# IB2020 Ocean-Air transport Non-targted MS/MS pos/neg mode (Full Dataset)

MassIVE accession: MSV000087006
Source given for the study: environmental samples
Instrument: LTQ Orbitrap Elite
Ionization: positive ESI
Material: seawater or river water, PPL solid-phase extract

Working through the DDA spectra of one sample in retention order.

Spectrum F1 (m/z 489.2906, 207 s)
74.0959 9
87.0435 8 C4H7O2+
89.0591 81 C4H9O2+
101.0591 14 C5H9O2+
107.0697 7 C4H11O3+
133.0853 100 C6H13O3+
145.0853 14 C7H13O3+
177.1115 16 C8H17O4+
Call: Ion formula C21H45O12+; adduct and structure open. Estimated probability 0.97.

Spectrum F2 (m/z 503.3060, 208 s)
87.0434 10 C4H7O2+
89.0591 100 C4H9O2+ (*CCOCCO)
90.0624 14
107.0696 8 C4H11O3+ (*OCCOCCO)
133.0852 74 C6H13O3+ (*CCOCCOCCO)
134.0886 16
177.1115 10 C8H17O4+ (*CCOCCOCCOCCO)
Call: Neutral formula C22H46O12 ([M+H]+); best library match undecaethylene glycol, SMILES C(COCCO)OCCOCCOCCOCCOCCOCCOCCOCCOCCO. (Organic oxygen compounds / Organooxygen compounds)

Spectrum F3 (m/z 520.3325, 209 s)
87.0435 19 C4H7O2+
89.0591 90 C4H9O2+ (*CCOCCO)
107.0697 6
131.0697 6 C6H11O3+
133.0853 100 C6H13O3+ (*CCOCCOCCO)
177.1115 25 C8H17O4+ (*CCOCCOCCOCCO)
Call: Level 2: undecaethylene glycol | C22H46O12 | [M+NH4]+ | OCCOCCOCCOCCOCCOCCOCCOCCOCCOCCOCCO. Compound class: Organooxygen compounds.

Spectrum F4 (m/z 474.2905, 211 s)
87.0435 31 C4H7O2+
89.0591 60 C4H9O2+
103.0383 100 C4H7O3+
131.0697 19 C6H11O3+
133.0853 87 C6H13O3+
147.0645 20 C6H11O4+
163.0958 7 C7H15O4+
175.0958 14 C8H15O4+
177.1115 24 C8H17O4+
207.1219 7 C9H19O5+
Call: Likely formula C20H40O11 ([M+NH4]+, ion C20H44NO11+). Estimated probability 0.98.
Chance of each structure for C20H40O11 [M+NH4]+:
- CCOC(=O)COCCOCCOCCOCCOCCOCCOCCOCCO (in silico) (0.19)
- something else (0.81)

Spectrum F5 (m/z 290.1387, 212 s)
105.0330 4 C7H5O+ benzoyl
168.1014 98 C9H14NO2+ (*C1CC2CCC(C1C(=O)O)N2C)
169.1047 7
272.1275 6 C16H18NO3+ (loss of H2O)
290.1379 100 precursor
Call: C16H19NO4, seen as [M+H]+. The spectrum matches Benzoylecgonine, CN1C2CCC1C(C(=O)O)C(OC(=O)c1ccccc1)C2 (MSI level 2). (Benzene and substituted derivatives)

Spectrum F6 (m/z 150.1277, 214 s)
91.0538 59 C7H7+ (loss of C3H9N)
119.0851 83 C9H11+ (loss of CH5N)
150.1273 100 precursor
Call: Ion formula C10H16N+; adduct and structure open. Class: Benzene and substituted derivatives. Estimated probability 1.00.

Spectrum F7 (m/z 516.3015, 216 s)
87.0435 42 C4H7O2+
89.0592 89 C4H9O2+
99.0435 36 C5H7O2+
102.0366 16
111.0435 32 C6H7O2+
131.0697 14 C6H11O3+
133.0854 100 C6H13O3+
155.0697 44 C8H11O3+
173.0801 14 C8H13O4+
177.1116 19 C8H17O4+
Call: Best ion formula, uncertain: C22H46NO12+. Estimated probability 0.69.

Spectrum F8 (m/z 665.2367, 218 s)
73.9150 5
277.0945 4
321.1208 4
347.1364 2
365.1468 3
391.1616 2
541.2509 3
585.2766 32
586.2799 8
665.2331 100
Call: No confident match or formula.

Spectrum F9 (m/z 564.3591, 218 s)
87.0435 14 C4H7O2+
89.0591 97 C4H9O2+
107.0696 7
131.0699 5 C6H11O3+
133.0853 100 C6H13O3+
177.1114 21 C8H17O4+
Call: Formula C24H50O13, ion [M+NH4]+. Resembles dodecaethylene glycol (OCCOCCOCCOCCOCCOCCOCCOCCOCCOCCOCCOCCO) but not peak for peak; possibly an isomer. (Organic oxygen compounds / Organooxygen compounds)

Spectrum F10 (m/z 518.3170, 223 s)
87.0436 26 C4H7O2+
89.0592 61 C4H9O2+
103.0384 100 C4H7O3+
131.0697 17 C6H11O3+
133.0854 79 C6H13O3+
147.0646 19 C6H11O4+
150.1272 22 C10H16N+
152.1428 8 C10H18N+
175.0960 10 C8H15O4+
177.1116 21 C8H17O4+
Call: Ion formula C22H48NO12+; adduct and structure open. Class: Carboxylic acids and derivatives. Estimated probability 0.94.

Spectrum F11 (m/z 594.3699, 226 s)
87.0434 8 C4H7O2+
89.0591 67 C4H9O2+
101.0592 9 C5H9O2+
107.0695 5 C4H11O3+
133.0853 100 C6H13O3+
145.0851 13 C7H13O3+
177.1114 21 C8H17O4+
Call: Likely formula C25H52O14 ([M+NH4]+, ion C25H56NO14+). Class: Glycerolipids. Estimated probability 0.97.
Chance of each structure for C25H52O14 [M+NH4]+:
- OCCOCCOCCOCCOCCOCCOCC(O)COCCOCCOCCOCCOCCO (in silico) (0.07)
- OCCOCCOCCOCCOCCOCCOCCOCCOCCOCCOCCOCC(O)CO (in silico) (0.05)
- COC(O)COCCOCCOCCOCCOCCOCCOCCOCCOCCOCCOCCO (0.04)
- OCCOCCOCCOCCOCCOCCOCCOCC(O)COCCOCCOCCOCCO (in silico) (0.03)
- something else (0.81)

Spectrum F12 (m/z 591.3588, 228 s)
87.0435 15 C4H7O2+
89.0591 100 C4H9O2+ (*CCOCCO)
90.0624 5
107.0697 8
131.0697 6 C6H11O3+
133.0853 74 C6H13O3+ (*CCOCCOCCO)
134.0886 7
177.1115 11 C8H17O4+ (*CCOCCOCCOCCO)
Call: [M+H]+, C26H54O14, C(CO)OCCOCCOCCOCCOCCOCCOCCOCCOCCOCCOCCOCCO, HO-PEG13-OH [level 2]

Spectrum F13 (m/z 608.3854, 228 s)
87.0434 34 C4H7O2+
89.0591 99 C4H9O2+
107.0695 7
113.0590 4
131.0694 10
133.0853 100 C6H13O3+
135.1160 5
150.1271 8
152.1428 15
177.1113 21 C8H17O4+
Call: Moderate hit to HO-PEG13-OH, OCCOCCOCCOCCOCCOCCOCCOCCOCCOCCOCCOCCOCCO; C26H54O14 as [M+NH4]+. The formula is firmer than the structure.

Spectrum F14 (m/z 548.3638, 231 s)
87.0434 8 C4H7O2+
89.0590 91 C4H9O2+
90.0624 6
107.0696 7 C4H11O3+
131.0696 5 C6H11O3+
133.0852 100 C6H13O3+
134.0885 10
177.1113 21 C8H17O4+
Call: Likely formula C24H50O12 ([M+NH4]+, ion C24H54NO12+). Class: Organooxygen compounds. Estimated probability 0.95.
Chance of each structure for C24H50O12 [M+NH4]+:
- CCOCCOCCOCCOCCOCCOCCOCCOCCOCCOCCOCCO (in silico) (0.13)
- something else (0.87)

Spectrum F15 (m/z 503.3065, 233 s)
87.0434 10 C4H7O2+
89.0590 100 C4H9O2+ (*CCOCCO)
90.0623 5
103.0383 4
107.0695 8 C4H11O3+ (*OCCOCCO)
131.0695 4 C6H11O3+
133.0852 77 C6H13O3+ (*CCOCCOCCO)
134.0885 7
177.1113 12 C8H17O4+ (*CCOCCOCCOCCO)
Call: Putatively undecaethylene glycol (C22H46O12, [M+H]+): C(COCCOCCOCCOCCO)OCCOCCOCCOCCOCCOCCO. Belongs to Organic oxygen compounds > Organooxygen compounds.

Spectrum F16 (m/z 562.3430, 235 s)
87.0434 28 C4H7O2+
89.0591 67 C4H9O2+
103.0383 100 C4H7O3+
107.0696 7 C4H11O3+
131.0696 15 C6H11O3+
133.0852 78 C6H13O3+
147.0645 17 C6H11O4+
175.0956 9 C8H15O4+
177.1113 20 C8H17O4+
207.1215 5 C9H19O5+
Call: Likely formula C24H48O13 ([M+NH4]+, ion C24H52NO13+). Class: Carboxylic acids and derivatives. Estimated probability 0.99.
Chance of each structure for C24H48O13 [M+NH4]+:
- CCOC(=O)COCCOCCOCCOCCOCCOCCOCCOCCOCCOCCO (in silico) (0.19)
- COC(=O)CCOCCOCCOCCOCCOCCOCCOCCOCCOCCOCCO (0.03)
- something else (0.78)

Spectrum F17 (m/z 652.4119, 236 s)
73.0646 5 C4H9O+
87.0434 26 C4H7O2+
89.0590 91 C4H9O2+
107.0696 5
117.0906 5 C6H13O2+
131.0697 8 C6H11O3+
133.0851 100 C6H13O3+
177.1109 22 C8H17O4+
Call: Formula C28H58O15, ion [M+NH4]+. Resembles HO-PEG14-OH (OCCOCCOCCOCCOCCOCCOCCOCCOCCOCCOCCOCCOCCOCCO) but not peak for peak; possibly an isomer.

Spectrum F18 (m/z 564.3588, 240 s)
56.9684 5
77.0427 5
81.9399 5
89.0592 92 C4H9O2+ (*CCOCCO)
107.0694 8 C4H11O3+ (*OCCOCCO)
133.0854 100 C6H13O3+ (*CCOCCOCCO)
147.8948 5
177.1118 29 C8H17O4+ (*CCOCCOCCOCCO)
241.0826 5
252.0862 5 C12H14NO5+
Call: [M+NH4]+ of C24H50O13: dodecaethylene glycol, OCCOCCOCCOCCOCCOCCOCCOCCOCCOCCOCCOCCO. Class: Organooxygen compounds. Estimated probability 0.93.
Chance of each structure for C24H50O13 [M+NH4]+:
- dodecaethylene glycol, OCCOCCOCCOCCOCCOCCOCCOCCOCCOCCOCCOCCO (0.93)
- something else (0.07)

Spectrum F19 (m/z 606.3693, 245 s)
87.0435 31 C4H7O2+
89.0591 78 C4H9O2+
103.0383 100 C4H7O3+
107.0696 8 C4H11O3+
131.0697 14 C6H11O3+
133.0853 82 C6H13O3+
147.0645 17 C6H11O4+
163.0958 5 C7H15O4+
175.0958 8 C8H15O4+
177.1115 20 C8H17O4+
Call: Likely formula C26H52O14 ([M+NH4]+, ion C26H56NO14+). Estimated probability 0.99.
Chance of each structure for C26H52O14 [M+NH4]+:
- CCOC(=O)COCCOCCOCCOCCOCCOCCOCCOCCOCCOCCOCCO (in silico) (0.11)
- COC(=O)CCOCCOCCOCCOCCOCCOCCOCCOCCOCCOCCOCCO (0.06)
- something else (0.83)

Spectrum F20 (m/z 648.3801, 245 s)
87.0434 33 C4H7O2+
89.0591 84 C4H9O2+
99.0434 26 C5H7O2+
111.0434 20 C6H7O2+
125.0590 9 C7H9O2+
131.0695 10 C6H11O3+
133.0852 100 C6H13O3+
155.0695 30 C8H11O3+
173.0799 10 C8H13O4+
177.1113 21 C8H17O4+
Call: Likely formula C28H54O15 ([M+NH4]+, ion C28H58NO15+). Estimated probability 0.97.
Chance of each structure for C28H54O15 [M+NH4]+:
- OCCOCCOCCOCCOCCOCCOC1COC2C(OCCOCCOCCOCCOCCO)COC12 (in silico) (0.14)
- something else (0.86)

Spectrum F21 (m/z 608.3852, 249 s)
87.0438 12 C4H7O2+
88.9205 4
89.0592 89 C4H9O2+ (*CCOCCO)
133.0854 100 C6H13O3+ (*CCOCCOCCO)
169.1231 5
177.1117 27 C8H17O4+ (*CCOCCOCCOCCO)
268.1280 4
292.8229 4
366.2605 5
523.0749 5
Call: [M+NH4]+ of C26H54O14: HO-PEG13-OH, OCCOCCOCCOCCOCCOCCOCCOCCOCCOCCOCCOCCOCCO. Class: Organooxygen compounds. Estimated probability 0.95.
Chance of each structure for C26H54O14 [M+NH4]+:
- HO-PEG13-OH, OCCOCCOCCOCCOCCOCCOCCOCCOCCOCCOCCOCCOCCO (0.95)
- something else (0.05)

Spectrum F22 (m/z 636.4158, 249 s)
87.0434 10 C4H7O2+
89.0590 79 C4H9O2+
107.0694 8 C4H11O3+
133.0851 100 C6H13O3+
177.1107 20 C8H17O4+
302.0092 5
365.2639 5
391.2358 5
493.1497 6
554.2809 6
Call: Likely formula C28H58O14 ([M+NH4]+, ion C28H62NO14+). Class: Organooxygen compounds. Estimated probability 0.91.
Chance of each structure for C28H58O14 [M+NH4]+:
- CCOCCOCCOCCOCCOCCOCCOCCOCCOCCOCCOCCOCCOCCO (0.19)
- OCCOCCOCCOCCOCCOCCOCCCCOCCOCCOCCOCCOCCOCCO (in silico) (0.13)
- something else (0.68)

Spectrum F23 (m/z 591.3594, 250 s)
87.0434 15 C4H7O2+
89.0591 100 C4H9O2+
107.0694 6
131.0693 5 C6H11O3+
133.0852 78 C6H13O3+
177.1119 11 C8H17O4+
Call: C26H54O14, [M+H]+: HO-PEG13-OH or an isomer (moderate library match). OCCOCCOCCOCCOCCOCCOCCOCCOCCOCCOCCOCCOCCO

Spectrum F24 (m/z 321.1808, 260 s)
126.0908 23 C7H12NO+ (loss of C10H13NO3)
178.0856 15 C10H12NO2+ (loss of C7H13NO2)
196.0961 69 C10H14NO3+ (loss of C7H11NO)
197.0995 9
303.1690 4 C17H23N2O3+ (loss of H2O)
321.1799 100 precursor
Call: Best ion formula, uncertain: C17H25N2O4+. Estimated probability 0.81.

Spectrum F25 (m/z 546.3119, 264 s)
59.0488 5 C3H7O+
87.0432 5 C4H7O2+
89.0589 12 C4H9O2+
103.0384 41 C4H7O3+
103.0744 5 C5H11O2+
117.0541 100 C5H9O3+
133.0850 9 C6H13O3+
147.0643 5 C6H11O4+
161.0799 11 C7H13O4+
293.1107 7
Call: Likely formula C23H44O13 ([M+NH4]+, ion C23H48NO13+). Estimated probability 0.99.
Chance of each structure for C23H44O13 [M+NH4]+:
- CCOC(=O)COCCOCCOCCOCCOCCOCCOCCOCCOCC(=O)OC (in silico) (0.13)
- COC(=O)CCOCCOCCOCCOCCOCCOCCOCCOCCOCC(=O)OC (0.08)
- COC(=O)COCCOCCOCCOCCOCCOCCOCCOCCOCCOC(C)=O (0.06)
- CCOC(=O)CCOCCOCCOCCOCCOCCOCCOCCOCCOCC(=O)O (0.04)
- COC(=O)CCOCCOCCOCCOCCOCCOCCOCCOCCOCCC(=O)O (0.03)
- something else (0.66)

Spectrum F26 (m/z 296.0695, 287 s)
108.0438 9
134.0595 17 C8H8NO+ (*c1ccc(NC(C)=O)cc1)
136.0751 36 C8H10NO+ (*c1ccc(NC(C)=O)cc1)
188.0812 36 C10H10N3O+ (loss of C2H4O3S)
189.0884 7
190.0968 13 C10H12N3O+ (loss of C2H2O3S)
194.0376 18 C8H8N3OS+ (loss of C4H6O3)
198.0212 84 C8H8NO3S+ (*S(=O)(=O)c1ccc(NC(C)=O)cc1)
236.0480 13 C10H10N3O2S+ (loss of C2H4O2)
296.0688 100 precursor
Call: [M+H]+, C12H13N3O4S, CC(=O)Nc1ccc(S(=O)(=O)Nc2cc(C)on2)cc1, Acetyl-sulfamethoxazole [level 2]. Belongs to Benzenoids > Benzene and substituted derivatives.

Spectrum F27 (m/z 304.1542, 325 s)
182.1169 100 C10H16NO2+ (*C1CC2CCC(C1C(=O)OC)N2C)
183.1203 10
304.1537 96 precursor
Call: Cocaine, C17H21NO4, [M+H]+, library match (level 2). SMILES COC(=O)C1C(OC(=O)c2ccccc2)CC2CCC1N2C. Compound class: Benzene and substituted derivatives.

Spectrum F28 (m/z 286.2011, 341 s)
60.0804 4 C3H10N+
85.0279 70 C4H5O2+
86.0312 4
97.1006 5 C7H13+ (loss of C8H15NO4)
125.0956 4 C8H13O+ (loss of C7H15NO3)
144.1013 3 C7H14NO2+ (loss of C8H14O2)
227.1271 38 C12H19O4+ (loss of C3H9N)
228.1304 7
286.2002 100 precursor
Call: Ion formula C15H28NO4+; adduct and structure open. Class: Fatty Acyls. Estimated probability 1.00.

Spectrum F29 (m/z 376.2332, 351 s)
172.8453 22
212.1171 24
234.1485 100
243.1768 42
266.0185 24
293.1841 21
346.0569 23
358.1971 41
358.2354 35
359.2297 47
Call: Unknown.

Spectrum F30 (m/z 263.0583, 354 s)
245.0470 32 C13H10ClN2O+ (loss of H2O)
246.0503 4
263.0576 100 precursor
Call: [M+H]+ of C13H11ClN2O2: Clonixin, Cc1c(Cl)cccc1Nc1ncccc1C(=O)O. Estimated probability 0.94.
Chance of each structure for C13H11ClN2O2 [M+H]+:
- Clonixin, Cc1c(Cl)cccc1Nc1ncccc1C(=O)O (0.94)
- something else (0.06)

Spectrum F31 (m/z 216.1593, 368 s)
86.0959 19 C5H12N+ (loss of C6H10O3)
128.1065 31 C7H14NO+ (*CN(CCCC)C(C)=O)
170.1170 100 C9H16NO2+ (loss of C2H6O)
174.1482 11 C9H20NO2+ (loss of C2H2O)
198.2210 31
216.1586 15 precursor
Call: [M+H]+ of C11H21NO3: Ethyl 3-(N-butylacetamido)propionate, CCCCN(CCC(=O)OCC)C(C)=O. Class: Carboxylic acids and derivatives. Estimated probability 0.93.
Chance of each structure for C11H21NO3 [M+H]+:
- Ethyl 3-(N-butylacetamido)propionate, CCCCN(CCC(=O)OCC)C(C)=O (0.93)
- something else (0.07)

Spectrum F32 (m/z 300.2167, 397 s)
60.0803 3 C3H10N+
69.0694 3 C5H9+
85.0278 59 C4H5O2+
111.1162 13 C8H15+ (loss of C8H15NO4)
139.1111 30 C9H15O+ (loss of C7H15NO3)
144.1014 4 C7H14NO2+ (loss of C9H16O2)
157.1214 3 C9H17O2+ (loss of C7H13NO2)
171.0644 7 C8H11O4+ (loss of C8H19N)
241.1425 50 C13H21O4+ (loss of C3H9N)
300.2161 100 precursor
Call: CAR 9:1, C16H29NO4, [M+H]+; acylcarnitine by its class-specific fragments.

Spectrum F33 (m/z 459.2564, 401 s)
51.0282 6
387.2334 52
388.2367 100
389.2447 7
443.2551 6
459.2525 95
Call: Not annotated.

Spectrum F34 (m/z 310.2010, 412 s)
85.0278 100 C4H5O2+
93.0692 6 C7H9+
121.1005 23 C9H13+ (loss of C8H15NO4)
144.1012 6 C7H14NO2+ (loss of C10H14O2)
149.0954 16 C10H13O+ (loss of C7H15NO3)
167.1060 4 C10H15O2+ (loss of C7H13NO2)
251.1268 26 C14H19O4+ (loss of C3H9N)
310.2006 93 precursor
Call: [M+H]+ of CAR 10:3, C17H27NO4 (rule-based lipid annotation).

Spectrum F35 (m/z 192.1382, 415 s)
100.0751 2 C5H10NO+ (loss of C7H8)
119.0485 28 C8H7O+ (loss of C4H11N)
192.1373 100 precursor
Call: Ion formula C12H18NO+; adduct and structure open. Class: Benzene and substituted derivatives. Estimated probability 1.00.

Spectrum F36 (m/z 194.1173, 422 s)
94.0645 8 C6H8N+ (loss of C5H8O2)
120.0438 5 C7H6NO+ (loss of C4H10O)
138.0543 98 C7H8NO2+ (loss of C4H8)
194.1169 100 precursor
Call: Likely formula C11H15NO2 ([M+H]+, ion C11H16NO2+). Class: Benzene and substituted derivatives. Estimated probability 0.98.
Chance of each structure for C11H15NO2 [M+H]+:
- Butyl 4-aminobenzoate, CCCCOC(=O)c1ccc(N)cc1 (0.43)
- 4-(Butylamino)benzoic acid, CCCCNc1ccc(C(=O)O)cc1 (0.11)
- something else (0.46)

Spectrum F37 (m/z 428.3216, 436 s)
85.1005 28 C6H13+
89.0591 62 C4H9O2+
129.1264 6 C8H17O+
133.0852 53 C6H13O3+
173.1530 10 C10H21O2+
177.1114 14 C8H17O4+
243.1479 6
303.1689 36
368.2317 9
428.3175 100 precursor
Call: Likely formula C20H42O8 ([M+NH4]+, ion C20H46NO8+). Class: Organooxygen compounds. Estimated probability 0.96.
Chance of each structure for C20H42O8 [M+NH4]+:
- CCCCCCOCCOCCOCCOCCOCCOCCOCCO (0.47)
- CCC(C)CCOCCOCCOCCOCCOCCOCCOCCO (0.12)
- something else (0.41)

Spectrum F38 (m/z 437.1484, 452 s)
180.0802 10 C13H10N+
190.0645 11 C14H8N+
203.0577 6 C8H12ClN2O2+ (*n1c(CCCC)nc(Cl)c1C(=O)O)
206.0832 5
207.0909 100 C14H11N2+
235.0970 69 C14H11N4+ (*Cc1ccc(-c2ccccc2-c2nn[nH]n2)cc1)
Call: Putatively Losartan carboxylic acid (C22H21ClN6O2, [M+H]+): CCCCc1nc(Cl)c(C(=O)O)n1Cc1ccc(-c2ccccc2-c2nn[nH]n2)cc1. Compound class: Benzene and substituted derivatives.
